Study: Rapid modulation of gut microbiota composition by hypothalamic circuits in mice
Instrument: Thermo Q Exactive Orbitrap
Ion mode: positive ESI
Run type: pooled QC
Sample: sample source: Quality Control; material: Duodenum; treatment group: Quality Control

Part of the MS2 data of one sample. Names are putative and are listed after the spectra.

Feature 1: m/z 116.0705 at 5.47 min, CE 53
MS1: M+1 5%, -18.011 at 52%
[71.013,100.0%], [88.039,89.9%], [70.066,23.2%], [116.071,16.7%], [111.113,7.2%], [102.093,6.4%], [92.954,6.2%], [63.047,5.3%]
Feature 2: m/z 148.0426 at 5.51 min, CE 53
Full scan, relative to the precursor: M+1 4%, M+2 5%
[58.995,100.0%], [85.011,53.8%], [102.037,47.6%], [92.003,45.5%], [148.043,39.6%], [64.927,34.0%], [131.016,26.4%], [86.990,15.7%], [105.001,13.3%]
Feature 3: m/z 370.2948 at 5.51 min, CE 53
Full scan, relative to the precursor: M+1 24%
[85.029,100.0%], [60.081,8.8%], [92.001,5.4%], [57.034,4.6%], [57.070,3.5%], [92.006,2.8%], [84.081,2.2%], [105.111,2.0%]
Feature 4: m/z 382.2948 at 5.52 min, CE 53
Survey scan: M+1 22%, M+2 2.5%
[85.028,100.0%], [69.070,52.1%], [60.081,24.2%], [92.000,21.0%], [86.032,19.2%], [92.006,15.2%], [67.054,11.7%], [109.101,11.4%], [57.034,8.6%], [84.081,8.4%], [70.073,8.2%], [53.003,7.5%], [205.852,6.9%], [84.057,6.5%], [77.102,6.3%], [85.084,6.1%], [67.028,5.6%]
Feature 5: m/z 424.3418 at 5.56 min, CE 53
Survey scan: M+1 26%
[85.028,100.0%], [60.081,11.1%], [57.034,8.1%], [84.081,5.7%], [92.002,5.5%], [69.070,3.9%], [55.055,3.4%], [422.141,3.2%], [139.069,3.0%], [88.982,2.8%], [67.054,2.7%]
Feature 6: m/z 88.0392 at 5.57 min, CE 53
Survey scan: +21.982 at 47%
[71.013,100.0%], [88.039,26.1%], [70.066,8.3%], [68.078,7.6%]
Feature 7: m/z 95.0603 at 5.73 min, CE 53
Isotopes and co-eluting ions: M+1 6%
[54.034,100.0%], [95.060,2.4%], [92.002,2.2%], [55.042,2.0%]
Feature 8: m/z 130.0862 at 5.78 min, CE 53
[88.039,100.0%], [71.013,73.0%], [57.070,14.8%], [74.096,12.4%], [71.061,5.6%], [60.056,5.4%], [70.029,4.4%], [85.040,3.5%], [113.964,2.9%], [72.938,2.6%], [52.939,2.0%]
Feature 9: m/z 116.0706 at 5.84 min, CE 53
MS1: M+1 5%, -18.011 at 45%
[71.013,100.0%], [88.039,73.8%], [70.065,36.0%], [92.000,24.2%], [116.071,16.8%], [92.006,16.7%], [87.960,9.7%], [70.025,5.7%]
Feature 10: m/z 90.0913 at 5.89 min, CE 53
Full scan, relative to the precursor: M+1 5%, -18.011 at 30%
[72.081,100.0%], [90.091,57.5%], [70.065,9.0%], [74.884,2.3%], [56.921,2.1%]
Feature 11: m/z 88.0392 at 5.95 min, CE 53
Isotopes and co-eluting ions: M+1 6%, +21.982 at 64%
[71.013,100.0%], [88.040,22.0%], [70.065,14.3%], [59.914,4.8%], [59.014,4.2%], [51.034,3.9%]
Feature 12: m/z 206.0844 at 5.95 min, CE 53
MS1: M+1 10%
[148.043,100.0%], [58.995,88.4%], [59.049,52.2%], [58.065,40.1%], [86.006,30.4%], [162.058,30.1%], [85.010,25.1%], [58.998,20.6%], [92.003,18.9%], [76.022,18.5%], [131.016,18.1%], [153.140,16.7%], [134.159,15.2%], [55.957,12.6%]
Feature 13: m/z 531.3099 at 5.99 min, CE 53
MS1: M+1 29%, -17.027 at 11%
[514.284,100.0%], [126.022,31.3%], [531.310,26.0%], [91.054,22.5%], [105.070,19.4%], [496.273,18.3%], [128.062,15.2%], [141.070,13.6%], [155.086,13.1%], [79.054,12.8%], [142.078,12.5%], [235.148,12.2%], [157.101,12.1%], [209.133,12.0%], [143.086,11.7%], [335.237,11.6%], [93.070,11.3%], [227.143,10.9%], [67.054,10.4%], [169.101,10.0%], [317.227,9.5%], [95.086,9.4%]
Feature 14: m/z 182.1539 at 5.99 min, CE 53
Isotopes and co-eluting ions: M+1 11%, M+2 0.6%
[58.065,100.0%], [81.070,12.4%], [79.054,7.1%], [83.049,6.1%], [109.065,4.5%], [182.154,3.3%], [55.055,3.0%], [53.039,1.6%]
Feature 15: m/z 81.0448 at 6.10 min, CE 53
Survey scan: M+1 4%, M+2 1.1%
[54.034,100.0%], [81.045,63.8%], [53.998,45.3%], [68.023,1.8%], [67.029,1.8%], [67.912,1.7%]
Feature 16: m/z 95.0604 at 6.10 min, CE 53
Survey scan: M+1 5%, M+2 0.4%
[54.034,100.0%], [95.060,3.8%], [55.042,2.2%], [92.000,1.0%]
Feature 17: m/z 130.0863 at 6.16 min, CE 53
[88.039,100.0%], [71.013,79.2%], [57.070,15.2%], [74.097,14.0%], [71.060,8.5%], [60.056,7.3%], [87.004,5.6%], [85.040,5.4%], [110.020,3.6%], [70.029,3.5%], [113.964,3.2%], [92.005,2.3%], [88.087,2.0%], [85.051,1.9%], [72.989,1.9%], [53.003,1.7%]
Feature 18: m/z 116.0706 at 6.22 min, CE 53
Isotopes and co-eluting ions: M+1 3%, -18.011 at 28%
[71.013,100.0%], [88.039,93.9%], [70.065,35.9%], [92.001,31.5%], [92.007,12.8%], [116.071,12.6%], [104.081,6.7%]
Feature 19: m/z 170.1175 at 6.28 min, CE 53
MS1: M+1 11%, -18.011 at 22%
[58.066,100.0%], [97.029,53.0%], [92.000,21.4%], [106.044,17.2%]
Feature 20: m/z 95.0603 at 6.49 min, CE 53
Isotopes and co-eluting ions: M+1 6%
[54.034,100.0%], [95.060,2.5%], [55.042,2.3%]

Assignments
1 (116.0705): Ion C5H10NO2+, likely [M+H]+ of C5H9NO2; structure open.
Peak formulas, by exact mass: 70.066: C4H8N+ loss of CH2O2 | 71.013: C3H3O2+ loss of C2H7N | 88.039: C3H6NO2+ loss of C2H4 | 116.071: C5H10NO2+ precursor
2 (148.0426): Composition C5H10NO2S+; not identified further.
Peak formulas, by exact mass: 58.995: C2H3S+ loss of C3H7NO2 | 85.011: C4H5S+ loss of CH5NO2 | 86.990: C3H3OS+ loss of C2H7NO | 102.037: C4H8NS+ loss of CH2O2 | 105.001: C3H5O2S+ loss of C2H5N | 131.016: C5H7O2S+ loss of NH3 | 148.043: C5H10NO2S+ precursor
3 (370.2948): Composition C21H40NO4+; not identified further. Class: Fatty Acyls.
Peak formulas, by exact mass: 57.034: C3H5O+ | 60.081: C3H10N+ | 85.029: C4H5O2+
4 (382.2948): Composition C22H40NO4+; not identified further.
Peak formulas, by exact mass: 53.003: C3HO+ | 57.034: C3H5O+ | 60.081: C3H10N+ | 67.054: C5H7+ | 69.070: C5H9+ | 84.081: C5H10N+ | 85.028: C4H5O2+ | 109.101: C8H13+
5 (424.3418): Composition C25H46NO4+; not identified further.
Peak formulas, by exact mass: 57.034: C3H5O+ | 60.081: C3H10N+ | 84.081: C5H10N+ | 85.028: C4H5O2+
6 (88.0392): Composition C3H6NO2+; not identified further.
Peak formulas, by exact mass: 71.013: C3H3O2+ loss of NH3 | 88.039: C3H6NO2+ precursor
7 (95.0603): Composition C5H7N2+; not identified further. Possibly formed in the source.
Peak formulas, by exact mass: 54.034: C3H4N+ loss of C2H3N | 95.060: C5H7N2+ precursor
8 (130.0862): Ion C6H12NO2+, likely [M+H]+ of C6H11NO2; structure open.
Peak formulas, by exact mass: 57.070: C4H9+ loss of C2H3NO2 | 70.029: C3H4NO+ loss of C3H8O | 71.013: C3H3O2+ loss of C3H9N | 74.096: C4H12N+ loss of C2O2 | 88.039: C3H6NO2+ loss of C3H6
Chance of each structure for C6H11NO2 [M+H]+: 0.09 CC(C)NC(=O)C=CO (in silico) | 0.03 3-propoxyprop-2-enamide, CCCOC=CC(N)=O | 0.03 3-hydroxy-N-propylprop-2-enamide, CCCNC(=O)C=CO | 0.85 none of these
9 (116.0706): Ion C5H10NO2+, likely [M+H]+ of C5H9NO2; structure open.
Peak formulas, by exact mass: 70.065: C4H8N+ loss of CH2O2 | 71.013: C3H3O2+ loss of C2H7N | 88.039: C3H6NO2+ loss of C2H4 | 116.071: C5H10NO2+ precursor
10 (90.0913): Composition C4H12NO+; not identified further.
Peak formulas, by exact mass: 72.081: C4H10N+ loss of H2O | 90.091: C4H12NO+ precursor
Chance of each structure for C4H11NO [M+H]+: 0.21 Dimethylethanolamine, CN(C)CCO | 0.03 2-(ethylamino)ethanol, CCNCCO | 0.76 none of these
11 (88.0392): Composition C3H6NO2+; not identified further.
Peak formulas, by exact mass: 59.014: C2H3O2+ loss of CH3N | 71.013: C3H3O2+ loss of NH3 | 88.040: C3H6NO2+ precursor
12 (206.0844): Composition C8H16NO3S+; not identified further.
Peak formulas, by exact mass: 58.065: C3H8N+ | 58.995: C2H3S+ | 59.049: C3H7O+ | 76.022: C2H6NS+ | 85.010: C4H5S+ | 86.006: C3H4NS+ | 131.016: C5H7O2S+ loss of C3H9NO | 148.043: C5H10NO2S+ loss of C3H6O | 162.058: C6H12NO2S+ loss of C2H4O
13 (531.3099): Best formula C26H43NO7S as [M+NH4]+; not identified further.
Peak formulas, by exact mass: 67.054: C5H7+ | 79.054: C6H7+ | 91.054: C7H7+ | 93.070: C7H9+ | 95.086: C7H11+ | 105.070: C8H9+ | 126.022: C2H8NO3S+ | 128.062: C10H8+• | 141.070: C11H9+ | 142.078: C11H10+• | 143.086: C11H11+ | 155.086: C12H11+ | 157.101: C12H13+ | 169.101: C13H13+ | 227.143: C16H19O+ | 496.273: C26H42NO6S+ loss of H2O + NH3 | 514.284: C26H44NO7S+ loss of NH3 | 531.310: C26H47N2O7S+ precursor
14 (182.1539): Composition C11H20NO+; not identified further.
Peak formulas, by exact mass: 58.065: C3H8N+ | 79.054: C6H7+ | 81.070: C6H9+ | 83.049: C5H7O+ loss of C6H13N | 109.065: C7H9O+ loss of C4H11N | 182.154: C11H20NO+ precursor
15 (81.0448): Ion C4H5N2+, likely [M+H]+ of C4H4N2; structure open.
Peak formulas, by exact mass: 54.034: C3H4N+ loss of HCN | 81.045: C4H5N2+ precursor
Chance of each structure for C4H4N2 [M+H]+: 0.30 Pyrimidine, c1cncnc1 | 0.17 Pyrazine, c1cnccn1 | 0.09 Succinonitrile, N#CCCC#N | 0.08 Pyridazine, c1ccnnc1 | 0.06 cyclobut-3-ene-1,2-diimine, N=c1ccc1=N | 0.30 none of these
16 (95.0604): Composition C5H7N2+; not identified further.
Peak formulas, by exact mass: 54.034: C3H4N+ loss of C2H3N | 95.060: C5H7N2+ precursor
17 (130.0863): Ion C6H12NO2+, likely [M+H]+ of C6H11NO2; structure open.
Peak formulas, by exact mass: 57.070: C4H9+ loss of C2H3NO2 | 71.013: C3H3O2+ loss of C3H9N | 74.097: C4H12N+ loss of C2O2 | 88.039: C3H6NO2+ loss of C3H6
Chance of each structure for C6H11NO2 [M+H]+: 0.09 CC(C)NC(=O)C=CO (in silico) | 0.03 3-propoxyprop-2-enamide, CCCOC=CC(N)=O | 0.03 3-hydroxy-N-propylprop-2-enamide, CCCNC(=O)C=CO | 0.85 none of these
18 (116.0706): Ion C5H10NO2+, likely [M+H]+ of C5H9NO2; structure open.
Peak formulas, by exact mass: 70.065: C4H8N+ loss of CH2O2 | 71.013: C3H3O2+ loss of C2H7N | 88.039: C3H6NO2+ loss of C2H4 | 116.071: C5H10NO2+ precursor
19 (170.1175): Composition C9H16NO2+; not identified further.
Peak formulas, by exact mass: 58.066: C3H8N+ | 97.029: C5H5O2+ loss of C4H11N
20 (95.0603): Composition C5H7N2+; not identified further.
Peak formulas, by exact mass: 54.034: C3H4N+ loss of C2H3N | 95.060: C5H7N2+ precursor
